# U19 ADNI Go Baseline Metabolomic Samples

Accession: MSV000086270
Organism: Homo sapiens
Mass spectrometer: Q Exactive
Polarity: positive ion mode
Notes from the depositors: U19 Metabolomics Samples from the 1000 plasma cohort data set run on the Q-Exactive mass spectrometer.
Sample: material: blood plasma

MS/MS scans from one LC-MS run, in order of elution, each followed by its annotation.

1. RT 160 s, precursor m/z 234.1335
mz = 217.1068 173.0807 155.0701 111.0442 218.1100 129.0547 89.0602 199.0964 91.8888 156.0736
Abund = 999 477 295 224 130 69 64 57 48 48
assignment = [C10H17O5+ (loss of NH3)] [C8H13O4+ (loss of C2H7NO)] [C8H11O3+ (loss of C2H9NO2)] [C6H7O2+] - [C6H9O3+] [C4H9O2+] [C10H15O4+ (loss of H2O + NH3)] - -
-> Composition C10H20NO5+; not identified further.

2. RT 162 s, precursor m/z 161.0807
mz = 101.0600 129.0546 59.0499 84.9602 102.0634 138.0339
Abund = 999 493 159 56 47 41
assignment = [C5H9O2+ (loss of C2H4O2)] [C6H9O3+ (loss of CH4O)] [C3H7O+] - - -
-> Likely formula C7H12O4 ([M+H]+, ion C7H13O4+).
Possible structures for C7H12O4 [M+H]+ (probability): Dimethyl glutarate, COC(=O)CCCC(=O)OC: 37%; Methyl hexanedioate, COC(=O)CCCCC(=O)O: 4%; dimethyl 2-methylbutanedioate, COC(=O)CC(C)C(=O)OC: 3%; something else: 56%

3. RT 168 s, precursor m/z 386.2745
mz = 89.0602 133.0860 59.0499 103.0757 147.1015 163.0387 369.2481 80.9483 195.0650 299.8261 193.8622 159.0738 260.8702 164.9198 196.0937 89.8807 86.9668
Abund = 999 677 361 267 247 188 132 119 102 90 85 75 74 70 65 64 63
assignment = [C4H9O2+] [C6H13O3+] [C3H7O+] [C5H11O2+] [C7H15O3+] - [C17H37O8+ (loss of NH3)] - - - - - - - - - -
-> Likely formula C17H36O8 ([M+NH4]+, ion C17H40NO8+). Likely class: Organooxygen compounds.

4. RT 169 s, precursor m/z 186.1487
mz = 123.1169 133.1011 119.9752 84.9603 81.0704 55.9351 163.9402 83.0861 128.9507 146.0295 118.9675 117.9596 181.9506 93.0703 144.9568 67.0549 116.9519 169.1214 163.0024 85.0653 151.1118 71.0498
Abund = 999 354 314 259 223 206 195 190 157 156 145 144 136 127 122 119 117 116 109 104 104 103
assignment = [C9H15+ (loss of CH5NO2)] [C10H13+ (loss of 2 H2O + NH3)] - - [C6H9+] - - [C6H11+] - - - - - [C7H9+ (loss of C3H11NO2)] - [C5H7+] - - - [C5H9O+] [C10H15O+ (loss of H2O + NH3)] [C4H7O+]
-> Likely formula C10H16O2 ([M+NH4]+, ion C10H20NO2+).
Possible structures for C10H16O2 [M+NH4]+ (probability): 3,6-dimethyl-octahydro-1-benzofuran-2-one, CC1CCC2C(C1)OC(=O)C2C: 11%; CC1COC(=O)C2C(C)CCC12: 7%; Iridodial, CC(C=O)C1CCC(C)C1C=O: 6%; something else: 76%

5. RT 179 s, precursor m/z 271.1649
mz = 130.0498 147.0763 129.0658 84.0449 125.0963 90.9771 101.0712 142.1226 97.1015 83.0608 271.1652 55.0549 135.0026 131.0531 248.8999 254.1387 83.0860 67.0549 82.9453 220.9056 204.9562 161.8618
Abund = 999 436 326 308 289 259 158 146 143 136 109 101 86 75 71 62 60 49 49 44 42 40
assignment = [C5H8NO3+] [C5H11N2O3+] [C5H9N2O2+] [C4H6NO+] [C8H13O+] - [C4H9N2O+] [C8H16NO+] [C7H13+] [C4H7N2+] [C13H23N2O4+ (precursor)] [C4H7+] - - - [C13H20NO4+ (loss of NH3)] [C6H11+] [C5H7+] - - - -
-> FA 8:1 amide of glutamine, C13H22N2O4, [M+H]+ (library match).

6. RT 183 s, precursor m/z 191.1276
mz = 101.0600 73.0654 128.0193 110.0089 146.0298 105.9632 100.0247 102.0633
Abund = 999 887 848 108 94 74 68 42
assignment = [C5H9O2+ (loss of C4H10O2)] [C4H9O+] - - - - - -
-> Likely formula C9H18O4 ([M+H]+, ion C9H19O4+).
Possible structures for C9H18O4 [M+H]+ (probability): 1-(1-methoxypropan-2-yloxy)propan-2-yl acetate, COCC(C)OCC(C)OC(C)=O: 35%; something else: 65%

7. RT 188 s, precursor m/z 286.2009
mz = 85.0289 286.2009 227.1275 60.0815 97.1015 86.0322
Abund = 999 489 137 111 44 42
assignment = [C4H5O2+] [C15H28NO4+ (precursor)] [C12H19O4+ (loss of C3H9N)] [C3H10N+] [C7H13+] -
-> Composition C15H28NO4+; not identified further. Likely class: Fatty Acyls.

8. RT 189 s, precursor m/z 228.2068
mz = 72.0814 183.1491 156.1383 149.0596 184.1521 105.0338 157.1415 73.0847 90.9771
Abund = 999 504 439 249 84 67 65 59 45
assignment = [C4H10N+] [C10H19N2O+ (loss of C2H7N)] [C9H18NO+ (loss of C3H8N2)] - - [C7H5O+] - - -
-> Composition C12H26N3O+; not identified further.

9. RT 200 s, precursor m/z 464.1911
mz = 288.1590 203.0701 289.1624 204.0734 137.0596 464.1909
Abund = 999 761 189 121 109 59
assignment = [C17H22NO3+] [C12H11O3+] - - [C8H9O2+] [C23H30NO9+ (precursor)]
-> Likely formula C23H29NO9 ([M+H]+, ion C23H30NO9+). Likely class: Organooxygen compounds.
Possible structures for C23H29NO9 [M+H]+ (probability): COc1cc(C=CC=CC(=O)N2CCCCC2)ccc1OC1OC(C(=O)O)C(O)C(O)C1O (in silico): 21%; COc1ccc(C=CC=CC(=O)N2CCCCC2)cc1OC1OC(C(=O)O)C(O)C(O)C1O (in silico): 3%; something else: 76%

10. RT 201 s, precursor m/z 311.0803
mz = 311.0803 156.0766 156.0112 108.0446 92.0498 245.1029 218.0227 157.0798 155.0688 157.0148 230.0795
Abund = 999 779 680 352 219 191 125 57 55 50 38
assignment = [C12H15N4O4S+ (precursor)] [C6H10N3O2+] [C6H6NO2S+] [C6H6NO+] [C6H6N+] [C12H13N4O2+ (loss of H2O2S)] [C6H8N3O4S+ (loss of C6H7N)] - - - -
-> Sulfadimethoxine, C12H14N4O4S, [M+H]+, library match (level 2). SMILES c1(OC)cc(NS(=O)(=O)c2ccc(N)cc2)nc(OC)n1 Ambiguous: Sulfadoxine (COc1ncnc(NS(=O)(=O)c2ccc(N)cc2)c1OC) fits too. Compound class: Benzene and substituted derivatives.

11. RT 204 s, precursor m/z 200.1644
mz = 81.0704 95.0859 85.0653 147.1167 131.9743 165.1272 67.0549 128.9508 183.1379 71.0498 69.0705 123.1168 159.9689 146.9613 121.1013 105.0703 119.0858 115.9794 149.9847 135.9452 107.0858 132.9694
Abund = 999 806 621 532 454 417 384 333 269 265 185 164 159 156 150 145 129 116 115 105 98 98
assignment = [C6H9+] [C7H11+] [C5H9O+] [C11H15+ (loss of 2 H2O + NH3)] - [C11H17O+ (loss of H2O + NH3)] [C5H7+] - [C11H19O2+ (loss of NH3)] [C4H7O+] [C5H9+] [C9H15+ (loss of C2H7NO2)] - - [C9H13+ (loss of C2H9NO2)] [C8H9+ (loss of C3H13NO2)] [C9H11+ (loss of C2H11NO2)] - - - [C8H11+ (loss of C3H11NO2)] -
-> Composition C11H22NO2+; not identified further.

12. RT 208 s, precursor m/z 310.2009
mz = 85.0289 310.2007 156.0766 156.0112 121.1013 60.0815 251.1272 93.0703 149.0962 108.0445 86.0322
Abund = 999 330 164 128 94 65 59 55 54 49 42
assignment = [C4H5O2+] [C17H28NO4+ (precursor)] - - [C9H13+] [C3H10N+] - [C7H9+] [C10H13O+] [C6H6NO+] -
-> Level 3: CAR 10:3 | C17H27NO4 | [M+H]+. Double-bond position and branching are not determined.

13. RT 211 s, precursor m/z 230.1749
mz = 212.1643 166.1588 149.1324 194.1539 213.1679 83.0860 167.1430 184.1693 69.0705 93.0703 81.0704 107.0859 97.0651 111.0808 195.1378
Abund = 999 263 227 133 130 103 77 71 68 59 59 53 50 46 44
assignment = [C12H22NO2+ (loss of H2O)] [C11H20N+ (loss of CH2O2 + H2O)] [C11H17+ (loss of CH7NO3)] [C12H20NO+ (loss of 2 H2O)] - [C6H11+] [C11H19O+ (loss of CH5NO2)] [C11H22NO+ (loss of CH2O2)] [C5H9+] [C7H9+] [C6H9+] [C8H11+] [C6H9O+] [C7H11O+] [C12H19O2+ (loss of H2O + NH3)]
-> Likely formula C12H23NO3 ([M+H]+, ion C12H24NO3+). Likely class: Fatty Acyls.
Possible structures for C12H23NO3 [M+H]+ (probability): 12-amino-12-oxododecanoic acid, NC(=O)CCCCCCCCCCC(=O)O (in silico): 21%; something else: 79%

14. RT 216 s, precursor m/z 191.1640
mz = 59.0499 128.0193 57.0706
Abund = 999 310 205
assignment = [C3H7O+] - [C4H9+]
-> Likely formula C10H22O3 ([M+H]+, ion C10H23O3+). Likely class: Organooxygen compounds.
Possible structures for C10H22O3 [M+H]+ (probability): 1-(1-butoxypropan-2-yloxy)propan-2-ol, CCCCOCC(C)OCC(C)O: 27%; 2-(2-butoxypropoxy)propan-1-ol, CCCCOC(C)COC(C)CO: 5%; 3-(3-butoxypropoxy)propan-1-ol, CCCCOCCCOCCCO (in silico): 3%; 1-(2-butoxypropoxy)propan-2-ol, CCCCOC(C)COCC(C)O: 3%; something else: 62%

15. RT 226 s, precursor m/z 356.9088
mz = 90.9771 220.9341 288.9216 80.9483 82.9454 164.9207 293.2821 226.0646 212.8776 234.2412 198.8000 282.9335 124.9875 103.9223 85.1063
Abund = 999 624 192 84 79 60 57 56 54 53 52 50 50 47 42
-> No annotation.

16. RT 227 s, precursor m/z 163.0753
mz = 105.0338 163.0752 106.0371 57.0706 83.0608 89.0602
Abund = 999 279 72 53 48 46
assignment = [C7H5O+ (loss of C3H6O)] [C10H11O2+ (precursor)] - - - -
-> Composition C10H11O2+; not identified further. May be an in-source fragment.

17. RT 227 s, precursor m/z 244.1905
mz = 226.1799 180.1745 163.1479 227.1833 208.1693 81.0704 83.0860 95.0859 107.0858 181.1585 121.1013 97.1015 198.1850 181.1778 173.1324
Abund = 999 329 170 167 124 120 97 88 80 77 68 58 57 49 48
assignment = [C13H24NO2+ (loss of H2O)] [C12H22N+ (loss of CH2O2 + H2O)] [C12H19+ (loss of CH7NO3)] - [C13H22NO+ (loss of 2 H2O)] [C6H9+] [C6H11+] [C7H11+] [C8H11+] [C12H21O+ (loss of CH5NO2)] [C9H13+] [C7H13+] [C12H24NO+ (loss of CH2O2)] - [C13H17+ (loss of H9NO3)]
-> Likely formula C13H25NO3 ([M+H]+, ion C13H26NO3+).
Possible structures for C13H25NO3 [M+H]+ (probability): 13-amino-13-oxotridecanoic acid, NC(=O)CCCCCCCCCCCC(=O)O (in silico): 21%; something else: 79%

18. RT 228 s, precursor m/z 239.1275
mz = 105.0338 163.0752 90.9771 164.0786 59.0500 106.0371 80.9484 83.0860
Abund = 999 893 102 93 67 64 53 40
assignment = [C7H5O+] [C10H11O2+ (loss of C3H8O2)] - - [C3H7O+] - - [C6H11+]
-> Likely formula C13H18O4 ([M+H]+, ion C13H19O4+).
Possible structures for C13H18O4 [M+H]+ (probability): 2-[2-(2-methoxyethoxy)ethoxy]-1-phenylethanone, COCCOCCOCC(=O)c1ccccc1: 14%; 1-(2-hydroxypropoxy)propan-2-yl benzoate, CC(O)COCC(C)OC(=O)c1ccccc1: 9%; something else: 77%

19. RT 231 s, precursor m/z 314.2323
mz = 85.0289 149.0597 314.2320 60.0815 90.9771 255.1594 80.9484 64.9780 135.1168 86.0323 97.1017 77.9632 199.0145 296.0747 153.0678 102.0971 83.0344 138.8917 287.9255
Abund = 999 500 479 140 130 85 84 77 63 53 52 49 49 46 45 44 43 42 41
assignment = [C4H5O2+] [C9H9O2+] [C17H32NO4+ (precursor)] [C3H10N+] - [C14H23O4+ (loss of C3H9N)] - - [C10H15+] - [C7H13+] - - - - - - - -
-> Fragments are those of a acylcarnitine. Mass fits CAR 10:1, C17H31NO4, as [M+H]+.

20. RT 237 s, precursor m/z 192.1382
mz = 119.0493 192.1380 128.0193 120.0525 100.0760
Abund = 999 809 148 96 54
assignment = [C8H7O+ (loss of C4H11N)] [C12H18NO+ (precursor)] - - [C5H10NO+ (loss of C7H8)]
-> Composition C12H18NO+; not identified further. Likely class: Benzene and substituted derivatives.

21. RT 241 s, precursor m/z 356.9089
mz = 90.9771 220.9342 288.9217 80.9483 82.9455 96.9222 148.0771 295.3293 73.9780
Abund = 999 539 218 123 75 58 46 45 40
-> Unassigned.

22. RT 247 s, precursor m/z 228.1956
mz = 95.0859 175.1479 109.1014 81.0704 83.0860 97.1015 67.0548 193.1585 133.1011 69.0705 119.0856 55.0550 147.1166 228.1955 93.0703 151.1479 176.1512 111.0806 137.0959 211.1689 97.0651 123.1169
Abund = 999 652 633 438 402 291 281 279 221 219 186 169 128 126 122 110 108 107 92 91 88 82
assignment = [C7H11+] [C13H19+ (loss of 2 H2O + NH3)] [C8H13+] [C6H9+] [C6H11+] [C7H13+] [C5H7+] [C13H21O+ (loss of H2O + NH3)] [C10H13+ (loss of C3H13NO2)] [C5H9+] [C9H11+] [C4H7+] [C11H15+ (loss of C2H11NO2)] [C13H26NO2+ (precursor)] [C7H9+] [C11H19+ (loss of C2H7NO2)] - [C7H11O+] - [C13H23O2+ (loss of NH3)] [C6H9O+] [C9H15+]
-> Composition C13H26NO2+; not identified further. Likely class: Fatty Acyls.

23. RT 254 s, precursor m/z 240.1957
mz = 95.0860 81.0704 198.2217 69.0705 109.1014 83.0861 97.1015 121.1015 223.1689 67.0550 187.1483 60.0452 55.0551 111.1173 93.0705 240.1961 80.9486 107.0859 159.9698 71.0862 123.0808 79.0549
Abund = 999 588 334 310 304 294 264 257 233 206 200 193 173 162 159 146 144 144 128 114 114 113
assignment = [C7H11+] [C6H9+] - [C5H9+] [C8H13+] [C6H11+] [C7H13+] [C9H13+] [C14H23O2+ (loss of NH3)] [C5H7+] [C14H19+ (loss of 2 H2O + NH3)] - [C4H7+] [C8H15+] [C7H9+] [C14H26NO2+ (precursor)] - [C8H11+] - [C5H11+] [C8H11O+] [C6H7+]
-> Composition C14H26NO2+; not identified further.

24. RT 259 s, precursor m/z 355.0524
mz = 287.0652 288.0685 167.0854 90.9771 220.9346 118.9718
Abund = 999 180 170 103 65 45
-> No annotation.

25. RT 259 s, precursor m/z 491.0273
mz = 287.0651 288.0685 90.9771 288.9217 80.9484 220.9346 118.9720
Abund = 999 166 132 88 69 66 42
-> Not annotated.
